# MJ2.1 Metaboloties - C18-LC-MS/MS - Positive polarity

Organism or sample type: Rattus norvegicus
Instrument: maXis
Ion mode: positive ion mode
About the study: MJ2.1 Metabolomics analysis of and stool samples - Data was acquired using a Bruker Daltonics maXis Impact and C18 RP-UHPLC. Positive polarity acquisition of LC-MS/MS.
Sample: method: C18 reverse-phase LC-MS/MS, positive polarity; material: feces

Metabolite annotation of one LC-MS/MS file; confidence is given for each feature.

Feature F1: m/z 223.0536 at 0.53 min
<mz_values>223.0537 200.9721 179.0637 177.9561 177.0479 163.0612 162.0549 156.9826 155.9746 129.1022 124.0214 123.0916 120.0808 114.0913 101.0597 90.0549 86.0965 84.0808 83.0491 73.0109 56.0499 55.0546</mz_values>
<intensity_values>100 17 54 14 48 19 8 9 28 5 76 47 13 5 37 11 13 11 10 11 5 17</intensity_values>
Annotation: C10H11N2O2S+ fits the precursor and fragments; [M+H]+ of C10H10N2O2S. Structure not assigned.

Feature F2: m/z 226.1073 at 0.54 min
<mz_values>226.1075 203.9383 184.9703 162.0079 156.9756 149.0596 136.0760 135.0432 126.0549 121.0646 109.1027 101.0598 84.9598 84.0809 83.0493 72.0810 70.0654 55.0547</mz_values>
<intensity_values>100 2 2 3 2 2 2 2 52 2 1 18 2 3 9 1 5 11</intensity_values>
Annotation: Assigned ions: 126.0549 C6H8NO2+, 101.0598 C5H9O2+, 84.0809 C5H10N+, 83.0493 C5H7O+, 70.0654 C4H8N+, 55.0547 C4H7+. Likely formula C11H15NO4 ([M+H]+, ion C11H16NO4+). (p = 0.91).
Ranked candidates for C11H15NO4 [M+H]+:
  5-(3-hydroxy-2-methyl-4-oxo-1-pyridinyl)pentanoic acid, Cc1c(O)c(=O)ccn1CCCCC(=O)O, p=0.17
  Cc1cc(O)cc(=O)n1CCCCC(=O)O (in silico), p=0.06
  other, p=0.77

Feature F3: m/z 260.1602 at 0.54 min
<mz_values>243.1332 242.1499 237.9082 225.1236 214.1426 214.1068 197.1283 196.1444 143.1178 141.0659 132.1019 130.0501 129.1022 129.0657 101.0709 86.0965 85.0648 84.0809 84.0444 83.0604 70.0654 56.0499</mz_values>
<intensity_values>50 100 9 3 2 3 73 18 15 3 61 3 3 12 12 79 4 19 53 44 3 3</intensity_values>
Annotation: Peaks explained: 242.1499 C11H20N3O3+, 86.0965 C5H12N+. Likely formula C11H21N3O4 ([M+H]+, ion C11H22N3O4+). Class: Carboxylic acids and derivatives. (p = 0.99).
Ranked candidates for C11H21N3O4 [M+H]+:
  Gln-Ile, CCC(C)C(NC(=O)C(N)CCC(N)=O)C(=O)O, p=0.10
  Gln-Leu, CC(C)CC(NC(=O)C(N)CCC(N)=O)C(=O)O, p=0.06
  other, p=0.84

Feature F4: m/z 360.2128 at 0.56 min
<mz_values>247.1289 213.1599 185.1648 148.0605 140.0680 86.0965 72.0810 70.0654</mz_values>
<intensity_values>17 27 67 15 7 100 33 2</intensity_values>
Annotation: Likely formula C16H29N3O6 ([M+H]+, ion C16H30N3O6+). Class: Polypeptides. (p = 0.98).
Ranked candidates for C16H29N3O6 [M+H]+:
  Ile-Val-Glu, CCC(C)C(N)C(=O)NC(C(=O)NC(CCC(=O)O)C(=O)O)C(C)C, p=0.48
  Leu-Val-Glu, CC(C)CC(N)C(=O)NC(C(=O)NC(CCC(=O)O)C(=O)O)C(C)C, p=0.06
  Val-Ile-Glu, CCC(C)C(NC(=O)C(N)C(C)C)C(=O)NC(CCC(=O)O)C(=O)O, p=0.04
  other, p=0.42

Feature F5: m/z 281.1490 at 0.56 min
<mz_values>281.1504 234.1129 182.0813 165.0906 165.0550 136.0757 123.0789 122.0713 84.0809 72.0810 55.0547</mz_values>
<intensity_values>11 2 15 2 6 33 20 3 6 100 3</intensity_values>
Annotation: Formula C14H20N2O4, ion [M+H]+. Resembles Val-Tyr (c1cc(CC(NC(=O)C(N)C(C)C)C(=O)O)ccc1O) but not peak for peak; possibly an isomer. Compound class: Organic acids and derivatives > Carboxylic acids and derivatives.

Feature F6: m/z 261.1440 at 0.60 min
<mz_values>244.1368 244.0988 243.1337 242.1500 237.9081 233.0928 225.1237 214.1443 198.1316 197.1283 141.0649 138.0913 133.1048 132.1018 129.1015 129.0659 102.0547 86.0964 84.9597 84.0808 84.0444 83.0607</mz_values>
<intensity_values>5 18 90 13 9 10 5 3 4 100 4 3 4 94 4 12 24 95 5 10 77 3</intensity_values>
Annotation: Likely formula C11H20N2O5 ([M+H]+, ion C11H21N2O5+). Class: Carboxylic acids and derivatives. (p = 0.97).
Ranked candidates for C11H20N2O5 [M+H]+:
  glutamylisoleucine, CCC(C)C(NC(=O)C(N)CCC(=O)O)C(=O)O, p=0.43
  Glu-Leu, CC(C)CC(NC(=O)C(N)CCC(=O)O)C(=O)O, p=0.03
  gamma-Glu-Ile, CCC(C)C(NC(=O)CCC(N)C(=O)O)C(=O)O, p=0.03
  other, p=0.51

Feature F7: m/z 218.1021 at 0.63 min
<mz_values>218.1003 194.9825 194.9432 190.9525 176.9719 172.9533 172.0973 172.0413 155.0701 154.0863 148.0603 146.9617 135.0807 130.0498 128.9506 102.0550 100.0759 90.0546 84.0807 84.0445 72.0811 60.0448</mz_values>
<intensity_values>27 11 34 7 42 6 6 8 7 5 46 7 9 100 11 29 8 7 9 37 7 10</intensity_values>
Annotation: Likely formula C9H15NO5 ([M+H]+, ion C9H16NO5+). Class: Carboxylic acids and derivatives. (p = 0.97).
Ranked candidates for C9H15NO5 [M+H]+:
  2-(butanoylamino)pentanedioic acid, CCCC(=O)NC(CCC(=O)O)C(=O)O, p=0.30
  other, p=0.70

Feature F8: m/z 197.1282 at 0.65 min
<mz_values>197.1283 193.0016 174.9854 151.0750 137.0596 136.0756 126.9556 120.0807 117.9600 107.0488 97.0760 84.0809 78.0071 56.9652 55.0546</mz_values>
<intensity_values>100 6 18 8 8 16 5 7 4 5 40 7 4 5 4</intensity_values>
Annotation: Assigned ions: 136.0756 C8H10NO+, 97.0760 C5H9N2+. Ion formula C10H17N2O2+; adduct and structure open. (p = 0.99).
Ranked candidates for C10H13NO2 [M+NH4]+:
  Salsolinol, CC1NCCc2cc(O)c(O)cc21, p=0.37
  other, p=0.63

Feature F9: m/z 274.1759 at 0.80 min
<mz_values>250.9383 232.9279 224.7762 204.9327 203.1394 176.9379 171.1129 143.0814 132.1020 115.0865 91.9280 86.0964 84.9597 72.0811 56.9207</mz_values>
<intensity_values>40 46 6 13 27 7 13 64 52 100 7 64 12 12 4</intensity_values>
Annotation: Main product ions: 143.0814 C6H11N2O2+, 132.1020 C6H14NO2+, 115.0865 C5H11N2O+, 86.0964 C5H12N+. Likely formula C12H23N3O4 ([M+H]+, ion C12H24N3O4+). (p = 0.96).
Ranked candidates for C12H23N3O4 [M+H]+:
  Ala-Ala-Leu, CC(C)CC(NC(=O)C(C)NC(=O)C(C)N)C(=O)O, p=0.19
  Ala-Ala-Ile, CCC(C)C(NC(=O)C(C)NC(=O)C(C)N)C(=O)O, p=0.14
  other, p=0.67

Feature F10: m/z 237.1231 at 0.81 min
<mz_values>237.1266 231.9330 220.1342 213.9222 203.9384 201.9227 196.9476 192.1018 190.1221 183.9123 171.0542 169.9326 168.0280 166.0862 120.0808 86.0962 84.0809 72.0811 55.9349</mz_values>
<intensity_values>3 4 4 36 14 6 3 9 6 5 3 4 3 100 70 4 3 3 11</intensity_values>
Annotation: Likely formula C12H16N2O3 ([M+H]+, ion C12H17N2O3+). Class: Carboxylic acids and derivatives. (p = 0.96).
Ranked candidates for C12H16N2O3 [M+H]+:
  Ala-phe, CC(N)C(=O)NC(Cc1ccccc1)C(=O)O, p=0.22
  beta-Ala-Phe, NCCC(=O)NC(Cc1ccccc1)C(=O)O, p=0.04
  other, p=0.74

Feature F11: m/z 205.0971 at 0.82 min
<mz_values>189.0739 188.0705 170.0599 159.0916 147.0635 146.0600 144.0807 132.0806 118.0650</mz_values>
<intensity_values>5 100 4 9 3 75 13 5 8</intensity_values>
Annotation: Losses: H3N (ammonia) to 188.0705, CH2O2 (formic acid (or H2O + CO)) to 159.0916. Marker ions: 159.0916 tryptophan immonium. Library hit: Tryptophan; C11H12N2O2; [M+H]+; NC(Cc1c[nH]c2ccccc12)C(=O)O. Could also be O=C(O)CNCc1c[nH]c2ccccc12.

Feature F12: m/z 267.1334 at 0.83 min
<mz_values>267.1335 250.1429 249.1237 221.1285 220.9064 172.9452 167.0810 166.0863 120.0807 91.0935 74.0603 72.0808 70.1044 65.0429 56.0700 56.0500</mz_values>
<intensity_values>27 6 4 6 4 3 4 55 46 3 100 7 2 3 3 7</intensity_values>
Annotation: Diagnostic: 120.0807 phenylalanine immonium. H-Thr-Phe-OH, C13H18N2O4, [M+H]+, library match (level 2). SMILES CC(O)C(N)C(=O)NC(Cc1ccccc1)C(=O)O

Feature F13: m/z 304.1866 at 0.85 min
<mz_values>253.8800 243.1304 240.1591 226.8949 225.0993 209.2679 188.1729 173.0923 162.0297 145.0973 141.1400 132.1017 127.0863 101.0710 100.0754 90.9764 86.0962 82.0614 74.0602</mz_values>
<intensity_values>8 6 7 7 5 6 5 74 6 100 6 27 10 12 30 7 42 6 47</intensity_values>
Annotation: Likely formula C13H25N3O5 ([M+H]+, ion C13H26N3O5+). Class: Polypeptides. (p = 0.96).
Ranked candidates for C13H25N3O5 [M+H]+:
  Ala-Thr-Leu, CC(C)CC(NC(=O)C(NC(=O)C(C)N)C(C)O)C(=O)O, p=0.10
  Thr-Ala-Leu, CC(C)CC(NC(=O)C(C)NC(=O)C(N)C(C)O)C(=O)O, p=0.06
  Ala-Thr-Ile, CCC(C)C(NC(=O)C(NC(=O)C(C)N)C(C)O)C(=O)O, p=0.04
  other, p=0.80

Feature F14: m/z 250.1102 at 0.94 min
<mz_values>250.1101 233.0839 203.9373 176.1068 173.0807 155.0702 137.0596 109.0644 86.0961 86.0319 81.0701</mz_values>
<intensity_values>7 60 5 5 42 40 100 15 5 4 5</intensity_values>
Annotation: Likely formula C10H16O4S ([M+NH4]+, ion C10H20NO4S+). (p = 0.92)

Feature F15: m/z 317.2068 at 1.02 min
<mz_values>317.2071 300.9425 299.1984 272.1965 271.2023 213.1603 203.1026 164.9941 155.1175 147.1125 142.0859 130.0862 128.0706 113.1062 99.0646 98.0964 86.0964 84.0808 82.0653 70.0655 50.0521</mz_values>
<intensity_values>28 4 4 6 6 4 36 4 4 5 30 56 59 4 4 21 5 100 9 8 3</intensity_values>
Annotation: Likely formula C15H28N2O5 ([M+H]+, ion C15H29N2O5+). Class: Carboxylic acids and derivatives. (p = 0.88)

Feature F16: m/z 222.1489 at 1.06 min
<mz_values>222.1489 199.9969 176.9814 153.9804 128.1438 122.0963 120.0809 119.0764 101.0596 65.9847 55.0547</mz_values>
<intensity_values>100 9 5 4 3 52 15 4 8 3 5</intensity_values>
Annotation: Main product ions: 122.0963 C8H12N+, 120.0809 C8H10N+, 101.0596 C5H9O2+, 55.0547 C4H7+. Ion formula C13H20NO2+; adduct and structure open. (p = 1.00)

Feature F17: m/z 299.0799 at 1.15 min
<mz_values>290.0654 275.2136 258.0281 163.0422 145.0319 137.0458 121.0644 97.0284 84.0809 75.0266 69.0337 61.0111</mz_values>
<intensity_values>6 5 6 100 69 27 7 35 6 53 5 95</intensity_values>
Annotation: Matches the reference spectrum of 5'-Methylthioinosine. Formula C11H14N4O4S, ion [M+H]+, structure CSCC1OC(n2cnc3c(=O)nc[nH]c32)C(O)C1O. (Nucleosides, nucleotides, and analogues > 5-deoxyribonucleosides)

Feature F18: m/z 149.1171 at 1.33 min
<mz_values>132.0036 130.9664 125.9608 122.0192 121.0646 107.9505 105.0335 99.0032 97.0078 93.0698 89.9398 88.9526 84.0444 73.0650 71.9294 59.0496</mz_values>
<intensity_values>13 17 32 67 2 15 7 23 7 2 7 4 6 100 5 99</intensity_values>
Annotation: Assigned ions: 73.0650 C4H9O+, 59.0496 C3H7O+. Likely formula C7H16O3 ([M+H]+, ion C7H17O3+). Class: Organooxygen compounds. (p = 0.94)

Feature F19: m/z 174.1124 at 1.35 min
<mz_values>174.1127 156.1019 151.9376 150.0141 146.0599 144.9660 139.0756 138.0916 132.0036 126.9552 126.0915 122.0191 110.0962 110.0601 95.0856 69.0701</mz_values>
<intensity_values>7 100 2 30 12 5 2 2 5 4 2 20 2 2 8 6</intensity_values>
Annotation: Peaks explained: 156.1019 C8H14NO2+, 95.0856 C7H11+, 69.0701 C5H9+. Ion formula C8H16NO3+; adduct and structure open. (p = 0.99)

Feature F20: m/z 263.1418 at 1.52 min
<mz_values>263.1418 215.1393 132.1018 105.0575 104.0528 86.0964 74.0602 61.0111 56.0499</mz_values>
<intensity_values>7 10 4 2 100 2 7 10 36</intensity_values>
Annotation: Fragment formulas: 104.0528 C4H10NS+, 56.0499 C3H6N+. Likely formula C11H22N2O3S ([M+H]+, ion C11H23N2O3S+). (p = 0.99).
Ranked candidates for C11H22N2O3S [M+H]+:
  methionylisoleucine, CCC(C)C(NC(=O)C(N)CCSC)C(=O)O, p=0.30
  Met-Leu, CSCCC(N)C(=O)NC(CC(C)C)C(=O)O, p=0.17
  other, p=0.53
